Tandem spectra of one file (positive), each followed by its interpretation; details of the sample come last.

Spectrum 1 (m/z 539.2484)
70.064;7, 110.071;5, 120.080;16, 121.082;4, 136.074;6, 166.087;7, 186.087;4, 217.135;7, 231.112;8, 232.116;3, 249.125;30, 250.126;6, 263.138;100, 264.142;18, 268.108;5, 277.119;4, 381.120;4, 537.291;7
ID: Likely formula C28H34N4O7 ([M+H]+, ion C28H35N4O7+). Eluted at 3.9 min.
Possible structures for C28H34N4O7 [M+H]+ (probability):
- NC(CCC(=O)O)C(=O)NC(Cc1ccccc1)C(=O)N1CCCC1C(=O)NC(Cc1ccccc1)C(=O)O (in silico) 0.19
- NC(CCC(=O)NC(Cc1ccccc1)C(=O)N1CCCC1C(=O)NC(Cc1ccccc1)C(=O)O)C(=O)O (in silico) 0.03
- something else 0.78
Peak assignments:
- m/z 70.064 C4H8N+
- m/z 110.071 C5H8N3+
- m/z 120.080 C8H10N+
- m/z 166.087 C9H12NO2+
- m/z 186.087 C7H12N3O3+
- m/z 217.135 C13H17N2O+
- m/z 231.112 C13H15N2O2+
- m/z 249.125 C13H17N2O3+
- m/z 263.138 C14H19N2O3+
- m/z 268.108 C15H14N3O2+
- m/z 277.119 C14H17N2O4+
- m/z 381.120 C19H17N4O5+

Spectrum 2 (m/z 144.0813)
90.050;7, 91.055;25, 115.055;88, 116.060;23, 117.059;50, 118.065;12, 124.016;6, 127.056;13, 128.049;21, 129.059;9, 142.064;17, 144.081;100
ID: Ion formula C10H10N+; adduct and structure open. Eluted at 1.7 min.
Peak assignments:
- m/z 91.055 C7H7+ (C3H3N lost)
- m/z 115.055 C9H7+ (CH3N lost)
- m/z 127.056 C10H7+ (NH3 lost)
- m/z 128.049 C9H6N+ (CH4 lost)
- m/z 144.081 precursor

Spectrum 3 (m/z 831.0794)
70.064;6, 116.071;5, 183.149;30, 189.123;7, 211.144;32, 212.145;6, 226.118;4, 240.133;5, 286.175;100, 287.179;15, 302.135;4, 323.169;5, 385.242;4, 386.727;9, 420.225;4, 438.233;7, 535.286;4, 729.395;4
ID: Not annotated. Eluted at 3.9 min.

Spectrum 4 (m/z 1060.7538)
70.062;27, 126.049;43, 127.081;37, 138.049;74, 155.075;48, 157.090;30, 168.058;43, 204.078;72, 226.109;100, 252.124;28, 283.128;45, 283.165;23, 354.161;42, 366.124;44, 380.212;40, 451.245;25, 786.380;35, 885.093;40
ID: No annotation. Eluted at 2.9 min.

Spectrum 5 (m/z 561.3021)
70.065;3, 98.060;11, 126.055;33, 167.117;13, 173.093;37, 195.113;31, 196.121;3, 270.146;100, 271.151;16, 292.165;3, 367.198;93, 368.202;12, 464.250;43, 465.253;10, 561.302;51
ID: Likely formula C27H40N6O7 ([M+H]+, ion C27H41N6O7+). Eluted at 2.1 min.
Possible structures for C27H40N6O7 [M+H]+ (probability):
- O=C(O)CNC(=O)C1CCCN1C(=O)C1CCCN1C(=O)C1CCCN1C(=O)C1CCCN1C(=O)C1CCCN1 (in silico) 0.20
- O=C(O)C1CCCN1C(=O)CNC(=O)C1CCCN1C(=O)C1CCCN1C(=O)C1CCCN1C(=O)C1CCCN1 (in silico) 0.03
- something else 0.77
Peak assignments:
- m/z 98.060 C5H8NO+
- m/z 126.055 C6H8NO2+
- m/z 167.117 C9H15N2O+
- m/z 173.093 C7H13N2O3+
- m/z 195.113 C10H15N2O2+
- m/z 270.146 C12H20N3O4+
- m/z 367.198 C17H27N4O5+
- m/z 464.250 C22H34N5O6+ (C5H7NO lost)
- m/z 561.302 precursor

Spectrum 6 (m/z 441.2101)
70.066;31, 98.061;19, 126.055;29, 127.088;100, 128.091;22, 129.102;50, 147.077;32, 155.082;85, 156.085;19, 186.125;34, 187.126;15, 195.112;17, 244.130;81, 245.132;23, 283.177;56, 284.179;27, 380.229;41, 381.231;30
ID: Likely formula C18H28N6O7 ([M+H]+, ion C18H29N6O7+). Eluted at 1.7 min.
Possible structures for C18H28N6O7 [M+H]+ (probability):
- NC(=O)CCC(NC(=O)C1CCCN1C(=O)C1CCCN1C(=O)CNC(N)=O)C(=O)O (in silico) 0.17
- something else 0.83
Peak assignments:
- m/z 70.066 C4H8N+
- m/z 98.061 C5H8NO+
- m/z 126.055 C6H8NO2+
- m/z 127.088 C6H11N2O+
- m/z 129.102 C6H13N2O+
- m/z 147.077 C5H11N2O3+
- m/z 155.082 C7H11N2O2+
- m/z 186.125 C8H16N3O2+
- m/z 195.112 C10H15N2O2+
- m/z 244.130 C10H18N3O4+

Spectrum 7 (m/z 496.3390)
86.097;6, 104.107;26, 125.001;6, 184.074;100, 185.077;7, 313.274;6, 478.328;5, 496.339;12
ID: LPC 16:0, C24H50NO7P, [M+H]+; lysophosphatidylcholine by its class-specific fragments. Branching and the place of the chain on the backbone are not determined. Eluted at 6.6 min.
Peak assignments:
- m/z 86.097 C5H12N+
- m/z 104.107 C5H14NO+
- m/z 125.001 C2H6O4P+
- m/z 184.074 C5H15NO4P+
- m/z 313.274 C19H37O3+
- m/z 478.328 C24H49NO6P+ (H2O lost)
- m/z 496.339 precursor

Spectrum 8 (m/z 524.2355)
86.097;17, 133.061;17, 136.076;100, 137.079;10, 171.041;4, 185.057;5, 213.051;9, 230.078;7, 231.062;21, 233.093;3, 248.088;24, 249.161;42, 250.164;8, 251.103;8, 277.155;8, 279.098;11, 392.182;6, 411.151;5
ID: Likely formula C23H33N5O9 ([M+H]+, ion C23H34N5O9+). Likely class: Polypeptides. Eluted at 1.3 min.
Peak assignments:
- m/z 86.097 C5H12N+
- m/z 133.061 C4H9N2O3+
- m/z 136.076 C8H10NO+
- m/z 185.057 C7H9N2O4+
- m/z 213.051 C8H9N2O5+
- m/z 230.078 C8H12N3O5+
- m/z 231.062 C8H11N2O6+
- m/z 248.088 C8H14N3O6+
- m/z 249.161 C14H21N2O2+
- m/z 251.103 C12H15N2O4+
- m/z 277.155 C15H21N2O3+
- m/z 279.098 C13H15N2O5+
- m/z 392.182 C19H26N3O6+
- m/z 411.151 C17H23N4O8+

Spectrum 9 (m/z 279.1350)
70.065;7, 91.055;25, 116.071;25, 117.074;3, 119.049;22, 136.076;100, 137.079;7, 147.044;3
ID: [M+H]+ of C14H18N2O4. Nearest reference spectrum tyrosyl-proline, C1CCC(C(=O)O)N1C(=O)C(N)Cc1ccc(O)cc1; the fit is partial, so an isomer is as likely. Eluted at 1.1 min.
Peak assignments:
- m/z 70.065 C4H8N+
- m/z 91.055 C7H7+
- m/z 116.071 C5H10NO2+
- m/z 119.049 C8H7O+
- m/z 136.076 C8H10NO+
- m/z 147.044 C9H7O2+

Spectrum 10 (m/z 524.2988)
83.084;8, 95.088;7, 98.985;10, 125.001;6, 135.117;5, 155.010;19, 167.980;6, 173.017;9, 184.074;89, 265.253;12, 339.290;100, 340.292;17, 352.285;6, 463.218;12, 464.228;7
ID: [M+H]+ of LPS 18:1, C24H46NO9P. Eluted at 6.6 min.
Peak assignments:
- m/z 98.985 H4O4P+
- m/z 125.001 C2H6O4P+
- m/z 135.117 C10H15+
- m/z 155.010 C3H8O5P+
- m/z 265.253 C18H33O+
- m/z 339.290 C21H39O3+
- m/z 352.285 C21H38NO3+

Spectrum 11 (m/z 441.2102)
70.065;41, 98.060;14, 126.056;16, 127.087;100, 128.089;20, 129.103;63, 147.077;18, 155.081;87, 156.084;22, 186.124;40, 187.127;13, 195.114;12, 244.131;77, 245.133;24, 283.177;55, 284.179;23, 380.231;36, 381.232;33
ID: Likely formula C18H28N6O7 ([M+H]+, ion C18H29N6O7+). Eluted at 1.7 min.
Possible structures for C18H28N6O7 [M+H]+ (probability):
- NC(=O)CCC(NC(=O)C1CCCN1C(=O)C1CCCN1C(=O)CNC(N)=O)C(=O)O (in silico) 0.17
- something else 0.83
Peak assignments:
- m/z 70.065 C4H8N+
- m/z 98.060 C5H8NO+
- m/z 126.056 C6H8NO2+
- m/z 127.087 C6H11N2O+
- m/z 129.103 C6H13N2O+
- m/z 147.077 C5H11N2O3+
- m/z 155.081 C7H11N2O2+
- m/z 186.124 C8H16N3O2+
- m/z 195.114 C10H15N2O2+

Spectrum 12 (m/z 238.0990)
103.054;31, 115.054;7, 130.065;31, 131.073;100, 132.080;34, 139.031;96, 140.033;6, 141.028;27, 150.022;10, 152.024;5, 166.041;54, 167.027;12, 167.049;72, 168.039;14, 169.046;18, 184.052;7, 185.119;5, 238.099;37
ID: Ion formula C13H17ClNO+; adduct and structure open. Eluted at 3.2 min.
Peak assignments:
- m/z 103.054 C8H7+
- m/z 115.054 C9H7+
- m/z 130.065 C9H8N+
- m/z 132.080 C9H10N+
- m/z 139.031 C8H8Cl+ (C5H9NO lost)
- m/z 166.041 C9H9ClN+ (C4H8O lost)
- m/z 167.027 C9H8ClO+ (C4H9N lost)
- m/z 184.052 C9H11ClNO+ (C4H6 lost)
- m/z 238.099 precursor

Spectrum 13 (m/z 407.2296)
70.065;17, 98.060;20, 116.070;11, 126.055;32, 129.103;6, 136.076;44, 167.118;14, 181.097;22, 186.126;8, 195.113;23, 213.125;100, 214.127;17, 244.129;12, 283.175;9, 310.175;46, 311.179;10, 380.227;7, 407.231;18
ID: Likely formula C20H30N4O5 ([M+H]+, ion C20H31N4O5+). Eluted at 1.4 min.
Possible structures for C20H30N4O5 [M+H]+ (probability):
- O=C(O)C1CCCN1C(=O)C1CCCN1C(=O)C1CCCN1C(=O)C1CCCN1 (in silico) 0.19
- O=C(OC(=O)C1CCCN1C(=O)C1CCCN1)C1CCCN1C(=O)C1CCCN1 0.06
- something else 0.75
Peak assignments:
- m/z 70.065 C4H8N+
- m/z 98.060 C5H8NO+
- m/z 116.070 C5H10NO2+
- m/z 126.055 C6H8NO2+
- m/z 129.103 C6H13N2O+
- m/z 136.076 C8H10NO+
- m/z 167.118 C9H15N2O+
- m/z 181.097 C9H13N2O2+
- m/z 195.113 C10H15N2O2+
- m/z 213.125 C10H17N2O3+
- m/z 244.129 C10H18N3O4+
- m/z 283.175 C13H23N4O3+
- m/z 310.175 C15H24N3O4+ (C5H7NO lost)
- m/z 407.231 precursor

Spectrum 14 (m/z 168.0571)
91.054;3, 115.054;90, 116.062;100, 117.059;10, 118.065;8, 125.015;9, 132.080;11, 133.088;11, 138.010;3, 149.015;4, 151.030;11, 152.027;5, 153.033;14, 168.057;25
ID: Ion formula C9H11ClN+; adduct and structure open. Likely class: Benzene and substituted derivatives. Possibly formed in the source. Eluted at 3.7 min.
Peak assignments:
- m/z 125.015 C7H6Cl+ (C2H5N lost)
- m/z 132.080 C9H10N+ (HCl lost)
- m/z 151.030 C9H8Cl+ (NH3 lost)
- m/z 152.027 C8H7ClN+ (CH4 lost)
- m/z 168.057 precursor

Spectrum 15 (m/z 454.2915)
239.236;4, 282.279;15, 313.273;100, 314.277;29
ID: LPE 16:0, C21H44NO7P, [M+H]+; lysophosphatidylethanolamine by its class-specific fragments. Eluted at 6.5 min.
Peak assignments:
- m/z 239.236 C16H31O+
- m/z 282.279 C18H36NO+
- m/z 313.273 C19H37O3+

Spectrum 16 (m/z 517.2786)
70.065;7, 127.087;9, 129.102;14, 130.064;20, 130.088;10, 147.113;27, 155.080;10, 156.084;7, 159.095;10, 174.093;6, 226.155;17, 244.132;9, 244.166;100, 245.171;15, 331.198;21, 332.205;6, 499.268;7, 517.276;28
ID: Likely formula C25H36N6O6 ([M+H]+, ion C25H37N6O6+). Likely class: Polypeptides. Eluted at 2.0 min.
Possible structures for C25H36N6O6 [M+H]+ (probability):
- NCCCCC(NC(=O)C1CCCN1C(=O)C(CO)NC(=O)C(N)Cc1c[nH]c2ccccc12)C(=O)O (in silico) 0.22
- something else 0.78
Peak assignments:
- m/z 70.065 C4H8N+
- m/z 127.087 C6H11N2O+
- m/z 129.102 C6H13N2O+
- m/z 130.064 C9H8N+
- m/z 130.088 C6H12NO2+
- m/z 147.113 C6H15N2O2+
- m/z 174.093 C11H12NO+
- m/z 226.155 C11H20N3O2+
- m/z 244.166 C11H22N3O3+
- m/z 331.198 C14H27N4O5+
- m/z 332.205 C16H30NO6+
- m/z 499.268 C25H35N6O5+ (H2O lost)
- m/z 517.276 precursor

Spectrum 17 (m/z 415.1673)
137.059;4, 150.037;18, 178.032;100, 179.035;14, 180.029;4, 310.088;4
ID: [M+H]+, C22H26N2O4S, COc1ccc(C2Sc3ccccc3N(CCN(C)C)C(=O)C2OC(C)=O)cc1, Diltiazem [level 2]. Eluted at 4.4 min.
Peak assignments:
- m/z 137.059 C8H9O2+
- m/z 150.037 C8H8NS+
- m/z 178.032 C9H8NOS+
- m/z 180.029 C8H6NO4+
- m/z 310.088 C18H16NO2S+

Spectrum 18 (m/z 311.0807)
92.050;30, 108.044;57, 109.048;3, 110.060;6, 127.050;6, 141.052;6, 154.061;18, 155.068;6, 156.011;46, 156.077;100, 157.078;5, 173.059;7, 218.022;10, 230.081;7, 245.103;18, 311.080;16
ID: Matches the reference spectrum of Sulfadimethoxine. Formula C12H14N4O4S, ion [M+H]+, structure COc1cc(NS(=O)(=O)c2ccc(N)cc2)nc(OC)n1. The spectrum does not separate it from Sulfadoxine (COc1ncnc(NS(=O)(=O)c2ccc(N)cc2)c1OC). Compound class: Benzenoids / Benzene and substituted derivatives. Eluted at 4.0 min.
Peak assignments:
- m/z 92.050 C6H6N+
- m/z 108.044 C6H6NO+
- m/z 110.060 C6H8NO+
- m/z 127.050 C5H7N2O2+
- m/z 154.061 C6H8N3O2+
- m/z 156.011 C6H6NO2S+
- m/z 156.077 C6H10N3O2+
- m/z 218.022 C6H8N3O4S+ (C6H7N lost)
- m/z 245.103 C12H13N4O2+ (H2O2S lost)
- m/z 311.080 precursor

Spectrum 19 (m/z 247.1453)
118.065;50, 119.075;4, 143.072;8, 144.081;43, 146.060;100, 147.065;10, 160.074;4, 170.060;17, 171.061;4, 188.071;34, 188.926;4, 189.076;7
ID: Ion formula C14H19N2O2+; adduct and structure open. Likely class: Carboxylic acids and derivatives. Eluted at 2.1 min.
Peak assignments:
- m/z 118.065 C8H8N+
- m/z 144.081 C10H10N+
- m/z 146.060 C9H8NO+
- m/z 170.060 C11H8NO+ (C3H11NO lost)
- m/z 188.071 C11H10NO2+ (C3H9N lost)

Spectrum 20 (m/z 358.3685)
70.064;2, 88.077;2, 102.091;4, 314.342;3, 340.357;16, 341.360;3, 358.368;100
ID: Ion formula C22H48NO2+; adduct and structure open. Eluted at 7.0 min.
Peak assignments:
- m/z 314.342 C20H44NO+ (C2H4O lost)
- m/z 340.357 C22H46NO+ (H2O lost)
- m/z 358.368 precursor

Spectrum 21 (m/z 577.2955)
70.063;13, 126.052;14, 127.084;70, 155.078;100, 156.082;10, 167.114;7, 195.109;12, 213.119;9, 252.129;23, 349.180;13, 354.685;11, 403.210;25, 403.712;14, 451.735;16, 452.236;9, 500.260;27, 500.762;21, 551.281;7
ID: Not annotated. Eluted at 2.7 min.

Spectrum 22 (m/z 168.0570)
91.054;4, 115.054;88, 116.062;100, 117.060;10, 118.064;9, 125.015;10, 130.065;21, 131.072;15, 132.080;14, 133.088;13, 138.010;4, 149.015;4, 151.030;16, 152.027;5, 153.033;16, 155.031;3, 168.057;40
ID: Ion formula C9H11ClN+; adduct and structure open. Likely class: Benzene and substituted derivatives. Possibly formed in the source. Eluted at 3.7 min.
Peak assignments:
- m/z 91.054 C7H7+ (C2H4ClN lost)
- m/z 125.015 C7H6Cl+ (C2H5N lost)
- m/z 132.080 C9H10N+ (HCl lost)
- m/z 151.030 C9H8Cl+ (NH3 lost)
- m/z 152.027 C8H7ClN+ (CH4 lost)
- m/z 168.057 precursor

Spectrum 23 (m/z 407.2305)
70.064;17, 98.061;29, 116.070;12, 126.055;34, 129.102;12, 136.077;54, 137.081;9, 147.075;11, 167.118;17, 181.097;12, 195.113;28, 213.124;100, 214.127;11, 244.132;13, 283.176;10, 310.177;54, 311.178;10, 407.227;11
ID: Likely formula C20H30N4O5 ([M+H]+, ion C20H31N4O5+). Eluted at 1.4 min.
Possible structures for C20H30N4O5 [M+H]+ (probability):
- O=C(O)C1CCCN1C(=O)C1CCCN1C(=O)C1CCCN1C(=O)C1CCCN1 (in silico) 0.19
- O=C(OC(=O)C1CCCN1C(=O)C1CCCN1)C1CCCN1C(=O)C1CCCN1 0.06
- something else 0.75
Peak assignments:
- m/z 70.064 C4H8N+
- m/z 98.061 C5H8NO+
- m/z 116.070 C5H10NO2+
- m/z 126.055 C6H8NO2+
- m/z 129.102 C6H13N2O+
- m/z 136.077 C8H10NO+
- m/z 167.118 C9H15N2O+
- m/z 181.097 C9H13N2O2+
- m/z 195.113 C10H15N2O2+
- m/z 213.124 C10H17N2O3+
- m/z 244.132 C15H18NO2+
- m/z 283.176 C13H23N4O3+
- m/z 310.177 C15H24N3O4+ (C5H7NO lost)
- m/z 407.227 precursor

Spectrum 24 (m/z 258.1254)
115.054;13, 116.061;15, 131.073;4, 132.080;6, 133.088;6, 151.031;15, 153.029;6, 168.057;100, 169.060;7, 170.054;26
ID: Likely formula C13H20ClNO2 ([M+H]+, ion C13H21ClNO2+). Likely class: Benzene and substituted derivatives. Eluted at 3.4 min.
Possible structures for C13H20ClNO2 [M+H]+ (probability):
- CC(NC(C)(C)CO)C(O)c1cccc(Cl)c1 0.39
- something else 0.61
Peak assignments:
- m/z 115.054 C9H7+
- m/z 132.080 C9H10N+
- m/z 168.057 C9H11ClN+ (C4H10O2 lost)

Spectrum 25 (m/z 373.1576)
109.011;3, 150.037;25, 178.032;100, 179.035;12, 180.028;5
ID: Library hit: Desacetyldiltiazem; C20H24N2O3S; [M+H]+; S1c2ccccc2N(CCN(C)C)C(=O)C(O)C1c1ccc(OC)cc1. Compound class: Organoheterocyclic compounds / Benzothiazepines. Eluted at 4.0 min.
Peak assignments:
- m/z 150.037 C8H8NS+
- m/z 178.032 C9H8NOS+

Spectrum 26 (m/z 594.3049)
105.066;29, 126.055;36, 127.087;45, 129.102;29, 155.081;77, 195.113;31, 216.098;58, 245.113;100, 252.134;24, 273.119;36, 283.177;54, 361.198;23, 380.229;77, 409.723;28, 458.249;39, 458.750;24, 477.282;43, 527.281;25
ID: Unassigned. Eluted at 2.6 min.

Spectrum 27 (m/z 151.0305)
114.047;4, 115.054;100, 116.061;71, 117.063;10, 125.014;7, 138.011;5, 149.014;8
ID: Ion formula C9H8Cl+; adduct and structure open. Eluted at 3.7 min.
Peak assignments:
- m/z 115.054 C9H7+ (HCl lost)
- m/z 125.014 C7H6Cl+ (C2H2 lost)

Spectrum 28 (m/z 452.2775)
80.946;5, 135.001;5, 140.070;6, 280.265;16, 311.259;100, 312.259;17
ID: Lipid: LPE 16:1 (C21H42NO7P, [M+H]+). Eluted at 6.1 min.
Peak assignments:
- m/z 140.070 C7H10NO2+
- m/z 280.265 C18H34NO+
- m/z 311.259 C19H35O3+

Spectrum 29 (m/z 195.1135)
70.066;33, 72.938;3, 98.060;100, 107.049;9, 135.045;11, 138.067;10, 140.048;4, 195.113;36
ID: Ion formula C10H15N2O2+; adduct and structure open. Eluted at 1.4 min.
Peak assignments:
- m/z 70.066 C4H8N+
- m/z 98.060 C5H8NO+ (C5H7NO lost)
- m/z 107.049 C7H7O+ (C3H8N2O lost)
- m/z 135.045 C8H7O2+ (C2H8N2 lost)
- m/z 195.113 precursor

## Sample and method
Sample origin: Homo sapiens
MS platform: maXis
This injection: extract: methanol; material: saliva; method: Vials; time: time point 3
Study: SEED - Saliva Metabolomics
MassIVE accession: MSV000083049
